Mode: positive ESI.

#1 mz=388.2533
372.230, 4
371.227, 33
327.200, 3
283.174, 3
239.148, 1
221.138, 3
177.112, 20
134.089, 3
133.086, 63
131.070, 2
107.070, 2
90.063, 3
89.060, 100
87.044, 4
C16H34O9, seen as [M+NH4]+; assigned to Octaethylene glycol, OCCOCCOCCOCCOCCOCCOCCOCCO. Estimated probability 0.91. RT 162 s.
Structure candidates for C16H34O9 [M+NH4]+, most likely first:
- Octaethylene glycol, OCCOCCOCCOCCOCCOCCOCCOCCO (0.91)
- other (0.09)
Peaks:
- 89.060 C4H9O2+ from *CCOCCO
- 133.086 C6H13O3+ from *CCOCCOCCO
- 177.112 C8H17O4+ from *CCOCCOCCOCCO
- 371.227 C16H35O9+ (NH3 lost)

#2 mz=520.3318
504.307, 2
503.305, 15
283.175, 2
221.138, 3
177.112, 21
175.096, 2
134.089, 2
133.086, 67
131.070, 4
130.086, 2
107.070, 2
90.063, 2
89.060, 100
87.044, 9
[M+NH4]+, C22H46O12, OCCOCCOCCOCCOCCOCCOCCOCCOCCOCCOCCO, undecaethylene glycol [level 2]. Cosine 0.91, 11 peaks. RT 188 s.
Peaks:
- 87.044 C4H7O2+
- 89.060 C4H9O2+ from *CCOCCO
- 131.070 C6H11O3+
- 133.086 C6H13O3+ from *CCOCCOCCO
- 175.096 C8H15O4+
- 177.112 C8H17O4+ from *CCOCCOCCOCCO
- 221.138 C10H21O5+ from *CCOCCOCCOCCOCCO
- 503.305 C22H47O12+ (NH3 lost)

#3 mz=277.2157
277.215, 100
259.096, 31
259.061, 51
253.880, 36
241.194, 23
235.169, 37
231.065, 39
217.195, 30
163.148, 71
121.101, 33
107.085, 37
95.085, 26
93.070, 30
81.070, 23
Ion formula C18H29O2+; adduct and structure open. Estimated probability 0.99. RT 196 s.
Peaks:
- 81.070 C6H9+
- 93.070 C7H9+
- 95.085 C7H11+
- 107.085 C8H11+
- 121.101 C9H13+
- 163.148 C12H19+
- 217.195 C16H25+ (C2H4O2 lost)
- 235.169 C15H23O2+ (C3H6 lost)
- 241.194 C18H25+ (2 H2O lost)
- 277.215 C18H29O2+ (precursor)

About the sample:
Acquired on: Q Exactive
Study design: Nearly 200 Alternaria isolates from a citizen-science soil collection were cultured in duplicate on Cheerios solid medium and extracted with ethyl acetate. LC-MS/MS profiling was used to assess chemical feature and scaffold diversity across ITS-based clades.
Run type: blank
Method: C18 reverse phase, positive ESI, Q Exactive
Data set: Chemical and Genetic Fungal Diversity
MassIVE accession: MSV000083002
